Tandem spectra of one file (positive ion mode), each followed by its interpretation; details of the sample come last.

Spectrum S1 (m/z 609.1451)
361.0915 100 C18H17O8+
167.0340 20 C8H7O4+
346.0681 15 C17H14O8+•
329.0653 15 C17H13O7+
301.0706 7 C16H13O6+
317.0657 5 C16H13O7+
269.0444 4 C15H9O5+
314.0417 4
85.0291 4
81.0342 4
303.0498 3
69.0343 3
275.0548 3
127.0391 3
273.0754 2
318.0736 2
87.0083 2
109.0288 2
258.0522 2
180.0418 2
152.0467 2
97.0288 1
Result: C27H29O16+; most likely C27H28O16 as [M+H]+. No structure assigned. Energy setting: 27.5.

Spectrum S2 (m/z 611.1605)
317.0656 100 C16H13O7+
302.0421 52 C15H10O7+•
301.0343 13 C15H9O7+
274.0472 5
303.0483 4
85.0291 3
167.0704 3
69.0343 3
228.0414 3
97.0290 2
318.0689 2
479.1181 2
137.0233 2
287.0548 2
245.0441 2
147.0440 2
257.0453 2
229.0506 1
153.0181 1
285.0406 1
70.0660 1
86.0972 1
Result: Ion formula C27H31O16+; adduct and structure open. Energy setting: 27.5.

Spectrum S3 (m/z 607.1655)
359.1123 100 C19H19O7+
344.0888 41 C18H16O7+•
329.0653 29 C17H13O7+
521.1652 21 C25H29O12+
301.0700 10 C16H13O6+
273.0757 6 C15H13O5+
85.0290 5 C4H5O2+
343.0806 5 C18H15O7+
165.0181 4 C8H5O4+
69.0343 4
151.0390 4
607.1647 4 C28H31O15+ precursor
97.0288 4
93.0703 3
81.0342 3
91.0547 3
589.1520 3
81.0704 3
70.0658 3
286.0479 3
127.0389 2
563.1816 2
Result: C28H31O15+; most likely C28H30O15 as [M+H]+. No structure assigned. Energy setting: 27.5.
Candidates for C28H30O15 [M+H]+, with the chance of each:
- COc1cc(OC)c(-c2coc3cc(OC4OC(COC(=O)CC(=O)O)C(O)C(O)C4O)c(OC)cc3c2=O)cc1OC (in silico), p=0.09
- COc1cc(OC)c(-c2coc3cc(OC4OC(COC(=O)CC(=O)O)C(O)C(O)C4O)cc(OC)c3c2=O)cc1OC (in silico), p=0.03
- something else, p=0.88

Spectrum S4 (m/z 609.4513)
609.4511 100 C39H61O5+ precursor
67.0551 37 C5H7+
81.0705 31 C6H9+
95.0861 28 C7H11+
79.0549 26 C6H7+
93.0704 25 C7H9+
105.0703 24 C8H9+
91.0548 23 C7H7+
169.1012 21 C13H13+
183.1170 21 C14H15+
55.0551 20 C4H7+
119.0858 20 C9H11+
157.1012 20 C12H13+
131.0856 19 C10H11+
69.0707 19 C5H9+
143.0855 19 C11H11+
145.1012 18 C11H13+
155.0854 18 C12H11+
107.0860 17 C8H11+
517.4043 16 C36H53O2+
591.4401 16 C39H59O4+
171.1169 16 C13H15+
Result: Ion formula C39H61O5+; adduct and structure open. Energy setting: 27.5.

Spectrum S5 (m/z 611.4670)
611.4667 100 C39H63O5+ precursor
67.0551 40 C5H7+
81.0706 36 C6H9+
93.0705 29 C7H9+
95.0860 28 C7H11+
79.0549 26 C6H7+
91.0547 26 C7H7+
145.1013 23 C11H13+
55.0551 23 C4H7+
131.0858 22 C10H11+
105.0705 21 C8H9+
119.0859 20 C9H11+
143.0856 20 C11H11+
69.0707 19 C5H9+
519.4209 17 C36H55O2+
593.4582 16 C39H61O4+
171.1170 16 C13H15+
157.1011 16 C12H13+
133.1014 15 C10H13+
107.0860 15 C8H11+
159.1170 15 C12H15+
117.0702 14 C9H9+
Result: Ion formula C39H63O5+; adduct and structure open. Energy setting: 27.5.

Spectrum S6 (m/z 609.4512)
609.4510 100 C39H61O5+ precursor
67.0550 32 C5H7+
81.0706 29 C6H9+
95.0861 26 C7H11+
517.4045 21 C36H53O2+
183.1170 20 C14H15+
169.1013 20 C13H13+
93.0704 20 C7H9+
157.1012 19 C12H13+
119.0858 19 C9H11+
79.0549 18 C6H7+
91.0548 18 C7H7+
55.0551 17 C4H7+
105.0703 17 C8H9+
591.4410 17 C39H59O4+
145.1013 17 C11H13+
155.0856 16 C12H11+
143.0857 16 C11H11+
69.0707 15 C5H9+
171.1167 15 C13H15+
131.0857 15 C10H11+
197.1327 15 C15H17+
Result: Ion formula C39H61O5+; adduct and structure open. Energy setting: 27.5.

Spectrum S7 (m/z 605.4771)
275.2006 100 C18H27O2+
81.0706 92 C6H9+
67.0550 79 C5H7+
313.2734 62 C19H37O3+
95.0861 60 C7H11+
57.0708 58 C4H9+
79.0549 49 C6H7+
91.0548 44 C7H7+
93.0704 40 C7H9+
105.0704 40 C8H9+
71.0863 38 C5H11+
107.0860 36 C8H11+
605.4830 36 C37H65O6+ precursor
349.2369 34 C21H33O4+
55.0551 34 C4H7+
119.0859 34 C9H11+
149.0962 33 C10H13O+
587.4664 33 C37H63O5+
69.0706 31 C5H9+
109.1016 30 C8H13+
83.0863 27 C6H11+
133.1013 25 C10H13+
Result: Ion formula C37H65O6+; adduct and structure open. Energy setting: 27.5.

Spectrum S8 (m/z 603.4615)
291.1952 100 C18H27O3+
109.0651 70 C7H9O+
67.0550 56 C5H7+
113.0600 50 C6H9O2+
95.0496 47 C6H7O+
273.1848 44 C18H25O2+
135.0806 40 C9H11O+
81.0705 35 C6H9+
57.0707 34 C4H9+
603.4611 31 C37H63O6+ precursor
79.0549 30 C6H7+
91.0547 26 C7H7+
93.0704 26 C7H9+
57.0344 25 C3H5O+
95.0860 25 C7H11+
71.0862 20 C5H11+
85.0654 18 C5H9O+
217.1586 16 C15H21O+
131.0856 16 C10H11+
107.0859 15 C8H11+
105.0702 14 C8H9+
313.2729 13
Result: Ion formula C37H63O6+; adduct and structure open. Energy setting: 27.5.

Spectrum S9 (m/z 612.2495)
153.1274 100 C10H17O+
85.0291 23 C4H5O2+
135.1168 20 C10H15+
81.0706 17 C6H9+
71.0499 14 C4H7O+
93.0704 11 C7H9+
107.0860 9 C8H11+
105.0186 9 C3H5O4+
127.0390 9 C6H7O3+
141.0184 6 C6H5O4+
87.0082 5 C3H3O3+
69.0343 4 C4H5O+
97.0292 4
109.0290 4
79.0548 4
73.0655 3
231.0506 3
81.0342 3
159.0290 3
95.0858 2
91.0547 2
145.0495 2
Result: C25H42NO16+; most likely C25H38O16 as [M+NH4]+. No structure assigned. Energy setting: 27.5.

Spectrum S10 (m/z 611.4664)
611.4669 100 C39H63O5+ precursor
81.0705 51 C6H9+
67.0550 49 C5H7+
93.0704 39 C7H9+
95.0861 39 C7H11+
79.0549 38 C6H7+
91.0548 35 C7H7+
105.0703 32 C8H9+
119.0856 30 C9H11+
145.1011 25 C11H13+
107.0861 23 C8H11+
133.1012 22 C10H13+
131.0856 22 C10H11+
55.0551 21 C4H7+
109.1016 21 C8H13+
335.2582 20 C21H35O3+
259.2055 20 C18H27O+
159.1167 20 C12H15+
69.0707 19 C5H9+
121.1016 18 C9H13+
117.0702 17 C9H9+
147.1168 17 C11H15+
Result: Ion formula C39H63O5+; adduct and structure open. Energy setting: 27.5.

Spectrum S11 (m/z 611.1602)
317.0655 100 C16H13O7+
302.0420 49 C15H10O7+•
301.0343 12 C15H9O7+
274.0471 4
228.0417 2
137.0233 2
303.0486 2
318.0688 2
85.0292 2
229.0495 1
479.1182 1
245.0451 1
257.0443 1
69.0343 1
285.0395 1
153.0178 1
Result: Ion formula C27H31O16+; adduct and structure open. Likely class: Flavonoids. Energy setting: 27.5.

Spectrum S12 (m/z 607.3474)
91.0548 100 C7H7+
81.0705 85 C6H9+
67.0551 75 C5H7+
105.0703 75 C8H9+
93.0704 73 C7H9+
79.0549 73 C6H7+
131.0857 73 C10H11+
95.0861 59 C7H11+
119.0858 56 C9H11+
371.2582 52 C24H35O3+
81.0342 48 C5H5O+
389.2692 46 C24H37O4+
145.1012 44 C11H13+
143.0855 41 C11H11+
117.0702 40 C9H9+
107.0860 38 C8H11+
129.0700 38 C10H9+
133.1014 37 C10H13+
353.2481 37 C24H33O2+
445.2950 37 C27H41O5+
55.0551 35 C4H7+
69.0707 31 C5H9+
Result: Ion formula C33H51O10+; adduct and structure open. Energy setting: 27.5.

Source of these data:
Study organism: Albizia julibrissin
Acquired on: Q Exactive
Study: Reference metabolome of Albizia julibrissin, several tissues, redundant spectra removed
